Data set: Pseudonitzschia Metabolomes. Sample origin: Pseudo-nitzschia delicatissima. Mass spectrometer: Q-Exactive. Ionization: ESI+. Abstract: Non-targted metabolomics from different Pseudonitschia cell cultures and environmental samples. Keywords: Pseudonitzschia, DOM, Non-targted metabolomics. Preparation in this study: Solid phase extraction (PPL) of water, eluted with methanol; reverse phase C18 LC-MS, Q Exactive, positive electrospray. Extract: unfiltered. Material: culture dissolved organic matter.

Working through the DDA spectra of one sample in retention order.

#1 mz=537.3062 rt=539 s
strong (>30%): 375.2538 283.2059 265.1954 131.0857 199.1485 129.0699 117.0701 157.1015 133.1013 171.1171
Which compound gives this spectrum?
The ion is C29H45O9+.
Peak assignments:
- 117.0701: C9H9+
- 129.0699: C10H9+
- 131.0857: C10H11+
- 133.1013: C10H13+
- 157.1015: C12H13+
- 171.1171: C13H15+
- 199.1485: C15H19+
- 265.1954: C20H25+
- 283.2059: C20H27O+
- 375.2538: C23H35O4+ (loss of C6H10O5)

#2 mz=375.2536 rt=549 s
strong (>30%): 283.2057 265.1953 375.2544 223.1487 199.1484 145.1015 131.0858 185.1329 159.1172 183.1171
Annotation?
The ion is C23H35O4+.
Peak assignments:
- 131.0858: C10H11+
- 145.1015: C11H13+
- 159.1172: C12H15+
- 183.1171: C14H15+ (loss of C9H20O4)
- 185.1329: C14H17+ (loss of C9H18O4)
- 199.1484: C15H19+ (loss of C8H16O4)
- 265.1953: C20H25+ (loss of C3H10O4)
- 283.2057: C20H27O+ (loss of C3H8O3)
- 375.2544: precursor

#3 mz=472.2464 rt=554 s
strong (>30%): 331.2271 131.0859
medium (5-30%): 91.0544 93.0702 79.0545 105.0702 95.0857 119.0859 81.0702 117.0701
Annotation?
Lipid: LPE 18:5 (C23H38NO7P, [M+H]+). The chain is known only by its carbons and double bonds.
Peak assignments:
- 79.0545: C6H7+
- 81.0702: C6H9+
- 91.0544: C7H7+
- 93.0702: C7H9+
- 95.0857: C7H11+
- 105.0702: C8H9+
- 117.0701: C9H9+
- 119.0859: C9H11+
- 131.0859: C10H11+
- 331.2271: C21H31O3+ (loss of C2H8NO4P)

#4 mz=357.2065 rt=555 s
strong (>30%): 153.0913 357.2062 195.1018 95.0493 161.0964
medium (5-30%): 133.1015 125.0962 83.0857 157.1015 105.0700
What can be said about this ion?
The ion is C22H29O4+.
Peak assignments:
- 83.0857: C6H11+
- 95.0493: C6H7O+
- 105.0700: C8H9+
- 125.0962: C8H13O+
- 133.1015: C10H13+
- 153.0913: C9H13O2+
- 157.1015: C12H13+
- 161.0964: C11H13O+ (loss of C11H16O3)
- 195.1018: C11H15O3+ (loss of C11H14O)
- 357.2062: precursor

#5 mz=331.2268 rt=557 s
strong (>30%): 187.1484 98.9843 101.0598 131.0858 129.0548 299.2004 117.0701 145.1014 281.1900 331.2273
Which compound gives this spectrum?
The ion is C21H31O3+.
Peak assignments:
- 101.0598: C5H9O2+
- 117.0701: C9H9+
- 129.0548: C6H9O3+
- 131.0858: C10H11+
- 145.1014: C11H13+ (loss of C10H18O3)
- 187.1484: C14H19+ (loss of C7H12O3)
- 281.1900: C20H25O+ (loss of CH6O2)
- 299.2004: C20H27O2+ (loss of CH4O)
- 331.2273: precursor

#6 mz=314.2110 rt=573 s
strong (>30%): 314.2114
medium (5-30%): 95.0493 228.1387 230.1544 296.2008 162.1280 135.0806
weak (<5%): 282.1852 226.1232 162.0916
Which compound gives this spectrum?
C20H28NO2+ fits the precursor and fragments; [M+H]+ of C20H27NO2. Structure not assigned.
Peak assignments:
- 95.0493: C6H7O+
- 135.0806: C9H11O+ (loss of C11H17NO)
- 162.0916: C10H12NO+ (loss of C10H16O)
- 162.1280: C11H16N+ (loss of C9H12O2)
- 226.1232: C15H16NO+ (loss of C5H12O)
- 228.1387: C15H18NO+ (loss of C5H10O)
- 230.1544: C15H20NO+ (loss of C5H8O)
- 282.1852: C19H24NO+ (loss of CH4O)
- 296.2008: C20H26NO+ (loss of H2O)
- 314.2114: precursor

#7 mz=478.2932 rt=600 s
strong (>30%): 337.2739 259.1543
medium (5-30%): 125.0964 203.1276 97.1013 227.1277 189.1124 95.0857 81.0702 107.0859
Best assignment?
LPE 18:2, C23H44NO7P, [M+H]+; lysophosphatidylethanolamine by its class-specific fragments.
Peak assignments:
- 81.0702: C6H9+
- 95.0857: C7H11+
- 97.1013: C7H13+
- 107.0859: C8H11+
- 125.0964: C8H13O+
- 189.1124: C9H17O4+
- 203.1276: C10H19O4+
- 227.1277: C12H19O4+
- 337.2739: C21H37O3+ (loss of C2H8NO4P)

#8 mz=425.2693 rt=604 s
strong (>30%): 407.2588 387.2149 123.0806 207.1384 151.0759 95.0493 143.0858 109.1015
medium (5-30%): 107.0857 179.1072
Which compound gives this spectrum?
The ion is C27H37O4+.
Peak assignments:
- 95.0493: C6H7O+
- 107.0857: C8H11+
- 109.1015: C8H13+
- 123.0806: C8H11O+
- 143.0858: C11H11+
- 151.0759: C9H11O2+
- 179.1072: C11H15O2+
- 207.1384: C13H19O2+
- 407.2588: C27H35O3+ (loss of H2O)

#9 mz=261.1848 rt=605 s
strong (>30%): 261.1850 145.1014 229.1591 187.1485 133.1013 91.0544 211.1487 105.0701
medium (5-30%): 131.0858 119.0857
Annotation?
The ion is C17H25O2+.
Peak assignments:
- 91.0544: C7H7+ (loss of C10H18O2)
- 105.0701: C8H9+ (loss of C9H16O2)
- 119.0857: C9H11+ (loss of C8H14O2)
- 131.0858: C10H11+ (loss of C7H14O2)
- 133.1013: C10H13+ (loss of C7H12O2)
- 145.1014: C11H13+ (loss of C6H12O2)
- 187.1485: C14H19+ (loss of C3H6O2)
- 211.1487: C16H19+ (loss of CH6O2)
- 229.1591: C16H21O+ (loss of CH4O)
- 261.1850: precursor

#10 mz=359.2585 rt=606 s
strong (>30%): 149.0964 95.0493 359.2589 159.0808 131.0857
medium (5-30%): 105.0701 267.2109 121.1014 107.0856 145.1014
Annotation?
The ion is C23H35O3+.
Peak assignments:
- 95.0493: C6H7O+
- 105.0701: C8H9+
- 107.0856: C8H11+
- 121.1014: C9H13+
- 131.0857: C10H11+
- 145.1014: C11H13+
- 149.0964: C10H13O+
- 159.0808: C11H11O+
- 267.2109: C20H27+ (loss of C3H8O3)
- 359.2589: precursor

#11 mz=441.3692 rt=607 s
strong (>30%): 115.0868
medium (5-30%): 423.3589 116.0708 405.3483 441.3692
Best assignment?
Likely formula C25H48N2O4 ([M+H]+, ion C25H49N2O4+).
Peak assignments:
- 115.0868: C5H11N2O+
- 116.0708: C5H10NO2+
- 405.3483: C25H45N2O2+ (loss of 2 H2O)
- 423.3589: C25H47N2O3+ (loss of H2O)
- 441.3692: precursor

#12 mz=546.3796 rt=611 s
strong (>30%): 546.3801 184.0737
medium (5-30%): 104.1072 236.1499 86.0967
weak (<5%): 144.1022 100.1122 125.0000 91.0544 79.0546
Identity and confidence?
lyso-DGTS or lyso-DGTA betaine lipid; LDGTS 22:6; C32H51NO6; [M+H]+.
Peak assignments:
- 79.0546: C6H7+
- 91.0544: C7H7+
- 100.1122: C6H14N+
- 144.1022: C7H14NO2+
- 236.1499: C10H22NO5+
- 546.3801: precursor

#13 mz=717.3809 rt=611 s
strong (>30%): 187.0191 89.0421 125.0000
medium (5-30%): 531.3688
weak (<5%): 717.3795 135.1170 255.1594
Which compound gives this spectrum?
Unknown.

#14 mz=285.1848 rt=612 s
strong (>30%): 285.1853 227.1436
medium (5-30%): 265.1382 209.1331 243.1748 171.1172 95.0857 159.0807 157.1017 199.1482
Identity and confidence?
The ion is C19H25O2+.
Peak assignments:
- 95.0857: C7H11+ (loss of C12H14O2)
- 157.1017: C12H13+ (loss of C7H12O2)
- 159.0807: C11H11O+ (loss of C8H14O)
- 171.1172: C13H15+ (loss of C6H10O2)
- 199.1482: C15H19+ (loss of C4H6O2)
- 209.1331: C16H17+ (loss of C3H8O2)
- 227.1436: C16H19O+ (loss of C3H6O)
- 243.1748: C17H23O+ (loss of C2H2O)
- 285.1853: precursor

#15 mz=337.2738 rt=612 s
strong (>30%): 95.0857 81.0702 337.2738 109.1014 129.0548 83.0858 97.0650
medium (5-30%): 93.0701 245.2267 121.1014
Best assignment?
The ion is C21H37O3+.
Peak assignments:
- 81.0702: C6H9+
- 83.0858: C6H11+
- 93.0701: C7H9+
- 95.0857: C7H11+
- 97.0650: C6H9O+
- 109.1014: C8H13+
- 121.1014: C9H13+
- 129.0548: C6H9O3+
- 245.2267: C18H29+ (loss of C3H8O3)
- 337.2738: precursor

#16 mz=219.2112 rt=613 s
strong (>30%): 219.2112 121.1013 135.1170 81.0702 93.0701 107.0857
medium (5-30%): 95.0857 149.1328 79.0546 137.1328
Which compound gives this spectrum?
The ion is C16H27+. May be an in-source fragment.
Peak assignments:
- 79.0546: C6H7+ (loss of C10H20)
- 81.0702: C6H9+ (loss of C10H18)
- 93.0701: C7H9+ (loss of C9H18)
- 95.0857: C7H11+ (loss of C9H16)
- 107.0857: C8H11+ (loss of C8H16)
- 121.1013: C9H13+ (loss of C7H14)
- 135.1170: C10H15+ (loss of C6H12)
- 137.1328: C10H17+ (loss of C6H10)
- 149.1328: C11H17+ (loss of C5H10)
- 219.2112: precursor

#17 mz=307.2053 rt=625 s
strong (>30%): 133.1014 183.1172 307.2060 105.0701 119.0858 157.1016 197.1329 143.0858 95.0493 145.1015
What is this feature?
Best ion formula, uncertain: C22H27O+.
Peak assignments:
- 95.0493: C6H7O+
- 105.0701: C8H9+
- 119.0858: C9H11+ (loss of C13H16O)
- 133.1014: C10H13+ (loss of C12H14O)
- 143.0858: C11H11+ (loss of C11H16O)
- 145.1015: C11H13+ (loss of C11H14O)
- 157.1016: C12H13+ (loss of C10H14O)
- 183.1172: C14H15+ (loss of C8H12O)
- 197.1329: C15H17+ (loss of C7H10O)
- 307.2060: precursor

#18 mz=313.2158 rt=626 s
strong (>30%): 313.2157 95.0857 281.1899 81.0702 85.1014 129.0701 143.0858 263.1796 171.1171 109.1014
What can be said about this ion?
The ion is C21H29O2+.
Peak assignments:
- 81.0702: C6H9+
- 85.1014: C6H13+
- 95.0857: C7H11+
- 109.1014: C8H13+
- 129.0701: C10H9+ (loss of C11H20O2)
- 143.0858: C11H11+ (loss of C10H18O2)
- 171.1171: C13H15+ (loss of C8H14O2)
- 263.1796: C20H23+ (loss of CH6O2)
- 281.1899: C20H25O+ (loss of CH4O)
- 313.2157: precursor

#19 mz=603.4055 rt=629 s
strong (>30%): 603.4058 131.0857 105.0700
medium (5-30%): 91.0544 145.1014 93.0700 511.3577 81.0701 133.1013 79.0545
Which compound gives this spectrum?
Best ion formula, uncertain: C39H55O5+. Another ion of the same compound would help confirm this.
Peak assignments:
- 79.0545: C6H7+
- 81.0701: C6H9+
- 91.0544: C7H7+
- 93.0700: C7H9+
- 105.0700: C8H9+
- 131.0857: C10H11+
- 133.1013: C10H13+
- 145.1014: C11H13+
- 511.3577: C36H47O2+ (loss of C3H8O3)
- 603.4058: precursor

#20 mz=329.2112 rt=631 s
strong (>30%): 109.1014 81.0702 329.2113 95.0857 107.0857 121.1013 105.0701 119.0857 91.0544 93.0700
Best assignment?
The ion is C21H29O3+.
Peak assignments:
- 81.0702: C6H9+
- 91.0544: C7H7+
- 93.0700: C7H9+
- 95.0857: C7H11+
- 105.0701: C8H9+
- 107.0857: C8H11+
- 109.1014: C8H13+
- 119.0857: C9H11+
- 121.1013: C9H13+
- 329.2113: precursor
